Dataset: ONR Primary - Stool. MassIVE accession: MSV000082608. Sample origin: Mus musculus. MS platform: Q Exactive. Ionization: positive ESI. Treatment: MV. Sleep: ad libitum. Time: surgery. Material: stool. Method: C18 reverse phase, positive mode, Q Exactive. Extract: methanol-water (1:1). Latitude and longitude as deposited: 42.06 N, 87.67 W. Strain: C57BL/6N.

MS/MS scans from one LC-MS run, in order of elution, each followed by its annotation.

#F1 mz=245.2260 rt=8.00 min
# Vs [>70%]
245.226 [C18H29+ (precursor)]
# M [10-30%]
69.070 [C5H9+ (C13H20 lost)] / 81.070 [C6H9+ (C12H20 lost)] / 93.070 [C7H9+ (C11H20 lost)] / 95.085 [C7H11+ (C11H18 lost)] / 107.085 [C8H11+ (C10H18 lost)] / 109.101 [C8H13+ (C10H16 lost)] / 119.086 [C9H11+ (C9H18 lost)] / 121.101 [C9H13+ (C9H16 lost)] / 123.117 [C9H15+ (C9H14 lost)] / 133.102 [C10H13+ (C8H16 lost)] / 135.116 [C10H15+ (C8H14 lost)] / 147.117 [C11H15+ (C7H14 lost)] / 149.132 [C11H17+ (C7H12 lost)] / 161.132 [C12H17+ (C6H12 lost)] / 163.148 [C12H19+ (C6H10 lost)] / 175.148 [C13H19+ (C5H10 lost)] / 189.163 [C14H21+ (C4H8 lost)]
# W [<10%]
57.070 [C4H9+ (C14H20 lost)] / 67.055 [C5H7+ (C13H22 lost)] / 79.054 [C6H7+ (C12H22 lost)] / 83.085 [C6H11+ (C12H18 lost)] / 90.106 / 91.054 [C7H7+ (C11H22 lost)] / 97.101 [C7H13+ (C11H16 lost)] / 105.070 [C8H9+ (C10H20 lost)] / 137.132 [C10H17+ (C8H12 lost)] / 186.115 / 203.180 / 227.182
Annotation: The ion is C18H29+.

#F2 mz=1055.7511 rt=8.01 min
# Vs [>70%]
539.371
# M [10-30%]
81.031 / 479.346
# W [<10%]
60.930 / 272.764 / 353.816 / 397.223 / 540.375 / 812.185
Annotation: Unassigned.

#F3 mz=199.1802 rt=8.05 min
# Vs [>70%]
74.097 [C4H12N+ (C7H11NO lost)]
# S [30-70%]
100.075 [C5H10NO+ (C6H13N lost)] / 117.960
# M [10-30%]
91.054 [C7H7+ (C4H16N2O lost)] / 135.970 / 158.154 [C9H20NO+ (C2H3N lost)] / 199.181 [C11H23N2O+ (precursor)]
# W [<10%]
83.086 [C6H11+ (C5H12N2O lost)] / 115.964 / 116.962 / 123.016
Annotation: C11H23N2O+; most likely C11H22N2O as [M+H]+. No structure assigned. Likely class: Organic carbonic acids and derivatives.
Possible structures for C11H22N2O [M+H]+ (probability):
  3-cyclohexyl-1,1-diethylurea, CCN(CC)C(=O)NC1CCCCC1: 38%
  other: 62%

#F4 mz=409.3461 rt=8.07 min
# Vs [>70%]
409.346 [C29H45O+ (precursor)]
# S [30-70%]
95.085 [C7H11+] / 107.085 [C8H11+] / 109.101 [C8H13+] / 121.101 [C9H13+] / 159.117 [C12H15+] / 177.164 [C13H21+] / 187.148 [C14H19+] / 201.163 [C15H21+] / 215.179 [C16H23+ (C13H22O lost)]
# M [10-30%]
81.070 [C6H9+] / 93.070 [C7H9+] / 97.065 [C6H9O+] / 105.070 [C8H9+] / 119.086 [C9H11+] / 123.117 [C9H15+] / 133.101 [C10H13+] / 135.117 [C10H15+] / 139.112 [C9H15O+] / 145.101 [C11H13+] / 147.117 [C11H15+] / 149.132 [C11H17+] / 161.132 [C12H17+] / 163.148 [C12H19+] / 173.132 [C13H17+] / 175.148 [C13H19+] / 189.163 [C14H21+] / 199.148 [C15H19+] / 203.179 [C15H23+] / 241.194 [C18H25+ (C11H20O lost)] / 391.336 [C29H43+ (H2O lost)]
# W [<10%]
83.086 [C6H11+] / 191.179 [C14H23+] / 227.179 [C17H23+ (C12H22O lost)] / 259.205 [C18H27O+ (C11H18 lost)] / 269.226 [C20H29+ (C9H16O lost)]
Annotation: The ion is C29H45O+.

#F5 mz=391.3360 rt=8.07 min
# Vs [>70%]
391.335 [C29H43+ (precursor)]
# S [30-70%]
199.148 [C15H19+ (C14H24 lost)] / 201.164 [C15H21+ (C14H22 lost)]
# M [10-30%]
81.070 [C6H9+] / 95.085 [C7H11+] / 107.085 [C8H11+] / 109.101 [C8H13+] / 121.101 [C9H13+] / 123.116 [C9H15+] / 135.117 [C10H15+] / 145.101 [C11H13+] / 149.132 [C11H17+] / 157.101 [C12H13+] / 159.116 [C12H15+] / 163.148 [C12H19+] / 173.133 [C13H17+] / 177.163 [C13H21+] / 187.147 [C14H19+] / 203.179 [C15H23+ (C14H20 lost)] / 215.179 [C16H23+ (C13H20 lost)] / 227.179 [C17H23+ (C12H20 lost)]
# W [<10%]
57.070 [C4H9+] / 119.085 [C9H11+] / 131.085 [C10H11+] / 133.101 [C10H13+] / 143.085 [C11H11+] / 147.116 [C11H15+] / 171.116 [C13H15+] / 189.163 [C14H21+] / 191.179 [C14H23+] / 197.132 [C15H17+ (C14H26 lost)] / 213.164 [C16H21+ (C13H22 lost)] / 239.179 [C18H23+ (C11H20 lost)] / 241.195 [C18H25+ (C11H18 lost)] / 253.194 [C19H25+ (C10H18 lost)] / 267.211 [C20H27+ (C9H16 lost)]
Annotation: The ion is C29H43+. Another ion of the same compound would help confirm this.

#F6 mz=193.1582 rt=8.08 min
# Vs [>70%]
135.117 [C10H15+ (C3H6O lost)] / 175.148 [C13H19+ (H2O lost)]
# S [30-70%]
119.085 [C9H11+ (C4H10O lost)]
# M [10-30%]
81.070 [C6H9+ (C7H12O lost)] / 95.086 [C7H11+ (C6H10O lost)] / 107.086 [C8H11+ (C5H10O lost)] / 111.968 / 133.101 [C10H13+ (C3H8O lost)] / 135.044 / 193.159 [C13H21O+ (precursor)]
# W [<10%]
58.066 / 67.054 / 69.070 [C5H9+ (C8H12O lost)] / 70.942 / 85.065 / 91.054 / 93.070 [C7H9+ (C6H12O lost)] / 96.089 / 105.070 [C8H9+ (C5H12O lost)] / 109.101 [C8H13+ (C5H8O lost)] / 111.984 / 120.088 / 121.101 [C9H13+ (C4H8O lost)] / 123.080 / 128.972 / 129.979 / 130.966 / 136.120 / 137.096 / 147.117 [C11H15+ (C2H6O lost)] / 148.977 / 149.132 / 152.082 / 176.151
Annotation: The ion is C13H21O+. Likely class: Prenol lipids.
Possible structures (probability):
  Ionone, CC(=O)C=CC1C(C)=CCCC1(C)C as [M+H]+: 16%
  4-(6,6-dimethyl-2-bicyclo[3.1.1]hept-2-enyl)butan-2-one, CC(=O)CCC1=CCC2CC1C2(C)C as [M+H]+: 3%
  C=C1CCC(O)C(C)(C)C1CCC(C)=O as [M+H-H2O]+: 3%
  other: 78%

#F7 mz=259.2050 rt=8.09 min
# Vs [>70%]
107.085 [C8H11+ (C10H16O lost)] / 111.080 [C7H11O+ (C11H16 lost)] / 241.195 [C18H25+ (H2O lost)] / 259.205 [C18H27O+ (precursor)]
# S [30-70%]
139.112 [C9H15O+ (C9H12 lost)] / 149.132 [C11H17+ (C7H10O lost)]
# M [10-30%]
119.086 [C9H11+ (C9H16O lost)] / 121.101 [C9H13+ (C9H14O lost)] / 147.117 [C11H15+ (C7H12O lost)] / 157.101 [C12H13+ (C6H14O lost)] / 171.117 [C13H15+ (C5H12O lost)] / 185.133 [C14H17+ (C4H10O lost)] / 201.165
# W [<10%]
60.086 / 81.070 / 91.054 / 93.070 / 95.086 [C7H11+ (C11H16O lost)] / 105.070 / 109.101 [C8H13+ (C10H14O lost)] / 117.070 / 133.101 [C10H13+ (C8H14O lost)] / 145.102 [C11H13+ (C7H14O lost)] / 159.117 [C12H15+ (C6H12O lost)] / 161.133 [C12H17+ (C6H10O lost)] / 175.149 / 199.149 / 202.167 / 213.166 / 241.217 / 242.199
Annotation: The ion is C18H27O+.

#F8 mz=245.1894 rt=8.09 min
# Vs [>70%]
227.179 [C17H23+ (H2O lost)] / 245.190 [C17H25O+ (precursor)]
# S [30-70%]
93.070 [C7H9+ (C10H16O lost)] / 97.065 [C6H9O+ (C11H16 lost)] / 149.132 [C11H17+ (C6H8O lost)]
# M [10-30%]
95.086 [C7H11+ (C10H14O lost)] / 107.085 [C8H11+ (C9H14O lost)] / 133.101 [C10H13+ (C7H12O lost)] / 145.101 [C11H13+ (C6H12O lost)] / 159.117 [C12H15+ (C5H10O lost)] / 171.117 [C13H15+ (C4H10O lost)] / 187.148 [C14H19+ (C3H6O lost)] / 201.164 [C15H21+ (C2H4O lost)] / 203.179 [C15H23+ (C2H2O lost)] / 217.159 [C15H21O+ (C2H4 lost)]
# W [<10%]
81.070 [C6H9+ (C11H16O lost)] / 91.054 / 99.080 / 105.070 [C8H9+ (C9H16O lost)] / 109.101 [C8H13+ (C9H12O lost)] / 119.085 [C9H11+ (C8H14O lost)] / 121.101 [C9H13+ (C8H12O lost)] / 131.085 [C10H11+ (C7H14O lost)] / 135.117 [C10H15+ (C7H10O lost)] / 139.112 [C9H15O+ (C8H10 lost)] / 143.085 [C11H11+ (C6H14O lost)] / 147.116 [C11H15+ (C6H10O lost)] / 151.112 [C10H15O+ (C7H10 lost)] / 157.101 [C12H13+ (C5H12O lost)] / 161.132 [C12H17+ (C5H8O lost)] / 163.112 [C11H15O+ (C6H10 lost)] / 175.148 / 185.132 [C14H17+ (C3H8O lost)] / 189.127 [C13H17O+ (C4H8 lost)] / 199.148 / 228.183
Annotation: The ion is C17H25O+.
